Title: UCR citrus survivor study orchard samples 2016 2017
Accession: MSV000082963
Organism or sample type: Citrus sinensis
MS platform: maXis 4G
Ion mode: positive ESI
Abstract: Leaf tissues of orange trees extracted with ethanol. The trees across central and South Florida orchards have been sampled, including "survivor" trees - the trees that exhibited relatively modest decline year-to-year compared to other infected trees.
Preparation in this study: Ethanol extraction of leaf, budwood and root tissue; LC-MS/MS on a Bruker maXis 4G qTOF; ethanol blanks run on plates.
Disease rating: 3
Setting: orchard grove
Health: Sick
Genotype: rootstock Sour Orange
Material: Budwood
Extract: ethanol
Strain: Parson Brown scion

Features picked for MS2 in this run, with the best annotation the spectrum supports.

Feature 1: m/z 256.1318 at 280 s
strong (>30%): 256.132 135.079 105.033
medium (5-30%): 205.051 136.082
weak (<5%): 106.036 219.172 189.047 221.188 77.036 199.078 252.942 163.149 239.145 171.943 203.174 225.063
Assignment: The ion is C16H18NO2+. Likely class: Benzene and substituted derivatives.
Assigned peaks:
  105.033 C7H5O+ (C9H13NO lost)
  135.079 C9H11O+ (C7H7NO lost)
  256.132 C16H18NO2+ (precursor)

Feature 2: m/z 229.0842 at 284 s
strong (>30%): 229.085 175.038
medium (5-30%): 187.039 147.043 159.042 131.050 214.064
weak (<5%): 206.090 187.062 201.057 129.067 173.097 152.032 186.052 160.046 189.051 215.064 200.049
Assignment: The ion is C14H13O3+. Likely class: Coumarins and derivatives.
Candidates, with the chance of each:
  21% Marmesin, CC(C)(O)C1Cc2cc3ccc(=O)oc3cc2O1 as [M+H-H2O]+
  12% angenomalin, C=C(C)C1Cc2c(ccc3ccc(=O)oc23)O1 as [M+H]+
  9% CC1(C)Oc2ccc3ccc(=O)oc3c2CC1O as [M+H-H2O]+
  6% 2-prop-1-en-2-yl-2,3-dihydrofuro[2,3-g]chromen-6-one, C=C(C)C1Cc2cc3oc(=O)ccc3cc2O1 as [M+H]+
  52% something else
Assigned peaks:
  147.043 C9H7O2+ (C5H6O lost)
  159.042 C10H7O2+ (C4H6O lost)
  175.038 C10H7O3+ (C4H6 lost)
  229.085 C14H13O3+ (precursor)

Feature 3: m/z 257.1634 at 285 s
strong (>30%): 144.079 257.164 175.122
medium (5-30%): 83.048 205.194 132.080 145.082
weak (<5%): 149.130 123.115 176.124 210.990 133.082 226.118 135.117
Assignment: Ion C16H21N2O+, likely [M+H]+ of C16H20N2O; structure open. Likely class: Indoles and derivatives.
Candidates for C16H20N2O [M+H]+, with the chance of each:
  16% CC(C)=CC(=O)N(C)CCc1c[nH]c2ccccc12 (in silico)
  84% something else
Assigned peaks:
  83.048 C5H7O+ (C11H14N2 lost)
  123.115 C9H15+ (C7H6N2O lost)
  132.080 C9H10N+ (C7H11NO lost)
  144.079 C10H10N+ (C6H11NO lost)
  149.130 C11H17+ (C5H4N2O lost)
  175.122 C11H15N2+ (C5H6O lost)
  257.164 C16H21N2O+ (precursor)

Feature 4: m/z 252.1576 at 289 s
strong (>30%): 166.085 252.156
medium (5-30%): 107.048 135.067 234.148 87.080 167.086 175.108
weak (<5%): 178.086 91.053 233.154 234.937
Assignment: Ion C14H22NO3+, likely [M+H]+ of C14H21NO3; structure open. Likely class: Phenol ethers.
Assigned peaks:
  87.080 C5H11O+ (C9H11NO2 lost)
  107.048 C7H7O+ (C7H15NO2 lost)
  135.067 C8H9NO+•
  166.085 C9H12NO2+ (C5H10O lost)
  252.156 C14H22NO3+ (precursor)

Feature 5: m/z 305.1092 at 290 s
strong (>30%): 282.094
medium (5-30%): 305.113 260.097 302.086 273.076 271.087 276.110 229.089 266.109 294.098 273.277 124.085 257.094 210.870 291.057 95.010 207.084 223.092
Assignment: No annotation.

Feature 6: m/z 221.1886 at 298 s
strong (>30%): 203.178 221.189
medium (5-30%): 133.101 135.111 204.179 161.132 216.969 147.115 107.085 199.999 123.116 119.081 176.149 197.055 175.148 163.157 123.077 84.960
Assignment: The ion is C15H25O+.
Candidates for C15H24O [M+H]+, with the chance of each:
  34% b-Caryophyllene oxide, C=C1CCC2OC2(C)CCC2C1CC2(C)C
  66% something else
Assigned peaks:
  107.085 C8H11+ (C7H14O lost)
  123.116 C9H15+ (C6H10O lost)
  133.101 C10H13+ (C5H12O lost)
  147.115 C11H15+ (C4H10O lost)
  161.132 C12H17+ (C3H8O lost)
  203.178 C15H23+ (H2O lost)
  221.189 C15H25O+ (precursor)

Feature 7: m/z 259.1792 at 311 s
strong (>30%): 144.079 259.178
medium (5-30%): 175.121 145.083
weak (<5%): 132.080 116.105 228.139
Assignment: Ion C16H23N2O+, likely [M+H]+ of C16H22N2O; structure open. Likely class: Indoles and derivatives.
Assigned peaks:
  116.105 C6H14NO+ (C10H9N lost)
  132.080 C9H10N+ (C7H13NO lost)
  144.079 C10H10N+ (C6H13NO lost)
  175.121 C11H15N2+ (C5H8O lost)
  259.178 C16H23N2O+ (precursor)

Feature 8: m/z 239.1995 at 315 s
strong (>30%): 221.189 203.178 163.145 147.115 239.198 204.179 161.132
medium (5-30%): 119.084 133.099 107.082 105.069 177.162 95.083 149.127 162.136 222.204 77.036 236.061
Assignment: The ion is C15H27O2+. Likely class: Prenol lipids.
Assigned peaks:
  105.069 C8H9+ (C7H18O2 lost)
  119.084 C9H11+ (C6H16O2 lost)
  177.162 C13H21+ (C2H6O2 lost)
  203.178 C15H23+ (2 H2O lost)
  221.189 C15H25O+ (H2O lost)
  239.198 C15H27O2+ (precursor)

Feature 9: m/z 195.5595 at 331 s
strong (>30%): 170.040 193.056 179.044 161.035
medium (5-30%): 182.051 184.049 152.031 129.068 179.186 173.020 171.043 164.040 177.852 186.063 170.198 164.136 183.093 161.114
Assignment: Unassigned.

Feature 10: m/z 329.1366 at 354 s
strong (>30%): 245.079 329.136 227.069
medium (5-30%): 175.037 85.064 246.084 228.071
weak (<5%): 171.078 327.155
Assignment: The ion is C19H21O5+. Likely class: Coumarins and derivatives.
Candidates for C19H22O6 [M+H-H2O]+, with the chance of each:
  13% CC(C)CC(=O)OC1C(O)c2c(ccc3ccc(=O)oc23)OC1(C)C
  87% something else
Assigned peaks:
  85.064 C5H9O+
  171.078 C12H11O+ (C7H10O4 lost)
  175.037 C10H7O3+ (C9H14O2 lost)
  227.069 C14H11O3+ (C5H10O2 lost)
  245.079 C14H13O4+ (C5H8O lost)
  329.136 C19H21O5+ (precursor)

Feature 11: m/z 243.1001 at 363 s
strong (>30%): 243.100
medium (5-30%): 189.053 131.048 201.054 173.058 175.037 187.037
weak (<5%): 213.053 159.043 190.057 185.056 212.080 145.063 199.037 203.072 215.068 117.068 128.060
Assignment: The ion is C15H15O3+. Likely class: Coumarins and derivatives.
Assigned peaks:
  117.068 C9H9+ (C6H6O3 lost)
  131.048 C9H7O+ (C6H8O2 lost)
  145.063 C10H9O+ (C5H6O2 lost)
  159.043 C10H7O2+ (C5H8O lost)
  173.058 C11H9O2+ (C4H6O lost)
  175.037 C10H7O3+ (C5H8 lost)
  187.037 C11H7O3+ (C4H8 lost)
  189.053 C11H9O3+ (C4H6 lost)
  199.037 C12H7O3+ (C3H8 lost)
  201.054 C12H9O3+ (C3H6 lost)
  213.053 C13H9O3+ (C2H6 lost)
  215.068 C13H11O3+ (C2H4 lost)
  243.100 C15H15O3+ (precursor)

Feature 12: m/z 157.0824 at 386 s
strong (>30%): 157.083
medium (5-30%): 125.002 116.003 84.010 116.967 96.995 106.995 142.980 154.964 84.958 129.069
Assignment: No annotation.

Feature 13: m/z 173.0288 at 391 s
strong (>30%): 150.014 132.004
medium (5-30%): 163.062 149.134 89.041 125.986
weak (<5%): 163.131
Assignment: Unknown.

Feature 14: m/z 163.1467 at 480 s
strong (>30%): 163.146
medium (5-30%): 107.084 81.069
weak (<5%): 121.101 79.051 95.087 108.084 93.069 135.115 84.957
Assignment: The ion is C12H19+.
Assigned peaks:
  81.069 C6H9+ (C6H10 lost)
  93.069 C7H9+ (C5H10 lost)
  107.084 C8H11+ (C4H8 lost)
  135.115 C10H15+ (C2H4 lost)
  163.146 C12H19+ (precursor)

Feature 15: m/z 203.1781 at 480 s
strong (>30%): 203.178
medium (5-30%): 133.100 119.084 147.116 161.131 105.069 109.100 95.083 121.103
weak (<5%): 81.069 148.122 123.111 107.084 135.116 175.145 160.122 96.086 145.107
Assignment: The ion is C15H23+.
Assigned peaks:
  81.069 C6H9+ (C9H14 lost)
  105.069 C8H9+ (C7H14 lost)
  107.084 C8H11+ (C7H12 lost)
  109.100 C8H13+ (C7H10 lost)
  119.084 C9H11+ (C6H12 lost)
  133.100 C10H13+ (C5H10 lost)
  135.116 C10H15+ (C5H8 lost)
  147.116 C11H15+ (C4H8 lost)
  161.131 C12H17+ (C3H6 lost)
  203.178 C15H23+ (precursor)

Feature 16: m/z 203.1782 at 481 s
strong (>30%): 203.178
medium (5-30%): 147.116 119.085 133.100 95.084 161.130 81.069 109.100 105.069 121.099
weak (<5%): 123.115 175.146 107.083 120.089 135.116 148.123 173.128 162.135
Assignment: The ion is C15H23+.
Assigned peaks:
  81.069 C6H9+ (C9H14 lost)
  95.084 C7H11+ (C8H12 lost)
  105.069 C8H9+ (C7H14 lost)
  109.100 C8H13+ (C7H10 lost)
  119.085 C9H11+ (C6H12 lost)
  121.099 C9H13+ (C6H10 lost)
  123.115 C9H15+ (C6H8 lost)
  133.100 C10H13+ (C5H10 lost)
  135.116 C10H15+ (C5H8 lost)
  147.116 C11H15+ (C4H8 lost)
  161.130 C12H17+ (C3H6 lost)
  175.146 C13H19+ (C2H4 lost)
  203.178 C15H23+ (precursor)

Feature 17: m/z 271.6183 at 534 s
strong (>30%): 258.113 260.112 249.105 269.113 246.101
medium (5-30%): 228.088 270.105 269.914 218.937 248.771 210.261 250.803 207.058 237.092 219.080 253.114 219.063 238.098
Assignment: Unknown.

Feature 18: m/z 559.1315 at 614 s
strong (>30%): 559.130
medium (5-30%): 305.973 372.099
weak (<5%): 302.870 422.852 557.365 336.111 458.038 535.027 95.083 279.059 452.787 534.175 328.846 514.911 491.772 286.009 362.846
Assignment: No annotation.

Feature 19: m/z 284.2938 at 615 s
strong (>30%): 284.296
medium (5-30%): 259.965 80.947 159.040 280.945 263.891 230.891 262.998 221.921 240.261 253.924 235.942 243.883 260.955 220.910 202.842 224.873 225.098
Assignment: Unassigned.

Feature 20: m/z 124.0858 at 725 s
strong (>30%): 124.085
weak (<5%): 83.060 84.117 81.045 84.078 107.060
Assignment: The ion is C6H10N3+.
Assigned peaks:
  81.045 C4H5N2+ (C2H5N lost)
  83.060 C4H7N2+ (C2H3N lost)
  107.060 C6H7N2+ (NH3 lost)
  124.085 C6H10N3+ (precursor)

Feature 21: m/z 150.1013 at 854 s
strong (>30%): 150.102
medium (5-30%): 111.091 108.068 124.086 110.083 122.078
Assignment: Ion C8H12N3+, likely [M+H]+ of C8H11N3; structure open.
Candidates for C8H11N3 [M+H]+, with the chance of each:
  7% 3-methyl-1,2,3,4-tetrahydropyrido[3,4-b]pyrazine, CC1CNc2ccncc2N1
  3% 3,6-dimethyl-1,2-dihydroimidazo[4,5-c]pyridine, Cc1cc2c(cn1)N(C)CN2
  90% something else
Assigned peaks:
  108.068 C6H8N2+•
  111.091 C6H11N2+ (C2HN lost)
  124.086 C6H10N3+ (C2H2 lost)
  150.102 C8H12N3+ (precursor)
